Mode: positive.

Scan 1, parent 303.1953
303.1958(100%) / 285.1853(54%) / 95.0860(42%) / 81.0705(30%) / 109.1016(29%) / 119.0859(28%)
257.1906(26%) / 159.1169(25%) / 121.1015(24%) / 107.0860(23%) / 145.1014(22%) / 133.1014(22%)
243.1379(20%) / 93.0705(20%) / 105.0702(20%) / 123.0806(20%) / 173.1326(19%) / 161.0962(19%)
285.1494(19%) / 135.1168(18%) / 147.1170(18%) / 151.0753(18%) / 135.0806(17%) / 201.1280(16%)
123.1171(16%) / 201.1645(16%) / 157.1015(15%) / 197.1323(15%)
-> Composition C19H27O3+; not identified further. Retention time: 9.7 min.
Peak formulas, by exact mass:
81.0705 C6H9+
93.0705 C7H9+
95.0860 C7H11+
105.0702 C8H9+
107.0860 C8H11+
109.1016 C8H13+
119.0859 C9H11+
123.0806 C8H11O+
123.1171 C9H15+
135.0806 C9H11O+
135.1168 C10H15+
147.1170 C11H15+
151.0753 C9H11O2+
157.1015 C12H13+
159.1169 C12H15+
161.0962 C11H13O+
173.1326 C13H17+
197.1323 C15H17+
201.1280 C14H17O+
201.1645 C15H21+
243.1379 C16H19O2+ (C3H8O lost)
257.1906 C18H25O+ (CH2O2 lost)
285.1853 C19H25O2+ (H2O lost)
303.1958 precursor

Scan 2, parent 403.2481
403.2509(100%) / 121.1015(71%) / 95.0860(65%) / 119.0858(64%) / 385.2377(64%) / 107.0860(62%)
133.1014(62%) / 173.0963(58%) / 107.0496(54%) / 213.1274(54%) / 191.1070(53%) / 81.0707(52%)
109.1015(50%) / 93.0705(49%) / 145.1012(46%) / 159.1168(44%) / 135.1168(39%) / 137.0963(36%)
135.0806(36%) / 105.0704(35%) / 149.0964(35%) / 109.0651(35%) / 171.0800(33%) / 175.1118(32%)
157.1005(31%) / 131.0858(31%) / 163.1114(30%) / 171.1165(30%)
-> Ion C24H35O5+, likely [M+H]+ of C24H34O5; structure open. Retention time: 9.7 min.
Peak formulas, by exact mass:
81.0707 C6H9+
93.0705 C7H9+
95.0860 C7H11+
105.0704 C8H9+
107.0496 C7H7O+
107.0860 C8H11+
109.0651 C7H9O+
109.1015 C8H13+
119.0858 C9H11+
131.0858 C10H11+
135.0806 C9H11O+
135.1168 C10H15+
137.0963 C9H13O+
149.0964 C10H13O+
157.1005 C12H13+
159.1168 C12H15+
163.1114 C11H15O+
171.0800 C12H11O+
171.1165 C13H15+
173.0963 C12H13O+
175.1118 C12H15O+
191.1070 C12H15O2+
213.1274 C15H17O+
385.2377 C24H33O4+ (H2O lost)
403.2509 precursor

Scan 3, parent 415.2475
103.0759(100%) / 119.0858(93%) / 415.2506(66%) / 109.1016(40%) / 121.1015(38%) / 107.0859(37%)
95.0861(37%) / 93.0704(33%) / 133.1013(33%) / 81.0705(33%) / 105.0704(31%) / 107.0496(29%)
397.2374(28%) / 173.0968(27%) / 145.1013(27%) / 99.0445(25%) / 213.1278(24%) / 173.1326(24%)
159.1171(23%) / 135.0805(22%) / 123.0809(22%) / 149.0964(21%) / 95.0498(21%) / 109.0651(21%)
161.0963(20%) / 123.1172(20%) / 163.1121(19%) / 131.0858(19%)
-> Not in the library, but it fragments like Sterebin A (CC(=O)C=CC1C(C)(O)C(O)C(O)C2C(C)(C)CCCC21C) offset by +104.0262 = +C7H4O. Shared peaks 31, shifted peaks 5. Ion C25H35O5+, neutral C25H34O5. The formula is firmer than the structure. Retention time: 9.7 min.
Peak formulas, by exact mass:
81.0705 C6H9+
93.0704 C7H9+
95.0498 C6H7O+
95.0861 C7H11+
99.0445 C5H7O2+
105.0704 C8H9+
107.0496 C7H7O+
107.0859 C8H11+
109.0651 C7H9O+
109.1016 C8H13+
119.0858 C9H11+
123.0809 C8H11O+
123.1172 C9H15+
131.0858 C10H11+
135.0805 C9H11O+
149.0964 C10H13O+
159.1171 C12H15+
161.0963 C11H13O+
173.0968 C12H13O+
173.1326 C13H17+
213.1278 C15H17O+
415.2506 precursor

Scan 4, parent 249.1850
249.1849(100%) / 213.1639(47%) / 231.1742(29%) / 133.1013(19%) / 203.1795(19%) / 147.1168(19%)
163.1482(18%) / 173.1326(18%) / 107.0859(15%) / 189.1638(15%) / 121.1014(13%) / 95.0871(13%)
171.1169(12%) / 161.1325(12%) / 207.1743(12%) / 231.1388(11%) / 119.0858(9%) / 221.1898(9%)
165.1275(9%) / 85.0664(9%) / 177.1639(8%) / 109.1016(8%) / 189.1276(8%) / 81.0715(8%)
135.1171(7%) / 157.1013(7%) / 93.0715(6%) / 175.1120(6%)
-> Composition C16H25O2+; not identified further. Retention time: 9.8 min.
Peak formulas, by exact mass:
107.0859 C8H11+
109.1016 C8H13+
119.0858 C9H11+
135.1171 C10H15+
147.1168 C11H15+
161.1325 C12H17+ (C4H8O2 lost)
163.1482 C12H19+ (C4H6O2 lost)
165.1275 C11H17O+ (C5H8O lost)
171.1169 C13H15+ (C3H10O2 lost)
173.1326 C13H17+ (C3H8O2 lost)
175.1120 C12H15O+ (C4H10O lost)
177.1639 C13H21+ (C3H4O2 lost)
189.1276 C13H17O+ (C3H8O lost)
189.1638 C14H21+ (C2H4O2 lost)
203.1795 C15H23+ (CH2O2 lost)
207.1743 C14H23O+ (C2H2O lost)
213.1639 C16H21+ (2 H2O lost)
221.1898 C15H25O+ (CO lost)
231.1742 C16H23O+ (H2O lost)
249.1849 precursor

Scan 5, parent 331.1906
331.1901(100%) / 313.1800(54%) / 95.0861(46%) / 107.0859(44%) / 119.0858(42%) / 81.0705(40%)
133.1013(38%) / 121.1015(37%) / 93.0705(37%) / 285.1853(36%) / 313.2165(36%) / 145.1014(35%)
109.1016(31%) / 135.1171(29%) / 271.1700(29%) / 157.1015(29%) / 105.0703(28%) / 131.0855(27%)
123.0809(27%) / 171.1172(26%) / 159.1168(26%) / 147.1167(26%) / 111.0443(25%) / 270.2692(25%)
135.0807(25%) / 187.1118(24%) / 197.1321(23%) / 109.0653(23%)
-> Composition C20H27O4+; not identified further. Retention time: 9.8 min.
Peak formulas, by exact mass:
81.0705 C6H9+
93.0705 C7H9+
95.0861 C7H11+
105.0703 C8H9+
107.0859 C8H11+
109.0653 C7H9O+
109.1016 C8H13+
111.0443 C6H7O2+
119.0858 C9H11+
123.0809 C8H11O+
131.0855 C10H11+
135.0807 C9H11O+
135.1171 C10H15+
147.1167 C11H15+
157.1015 C12H13+
159.1168 C12H15+
171.1172 C13H15+
187.1118 C13H15O+
197.1321 C15H17+
271.1700 C18H23O2+ (C2H4O2 lost)
285.1853 C19H25O2+ (CH2O2 lost)
313.1800 C20H25O3+ (H2O lost)
331.1901 precursor

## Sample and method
Source given for the study: environmental samples
Mass spectrometer: Q Exactive
Preparation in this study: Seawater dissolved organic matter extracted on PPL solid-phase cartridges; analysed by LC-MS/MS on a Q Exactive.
Sample: setting: coastal survey (MBHUI); extract: PPL solid phase extraction; material: seawater dissolved organic matter (PPL extract)
Data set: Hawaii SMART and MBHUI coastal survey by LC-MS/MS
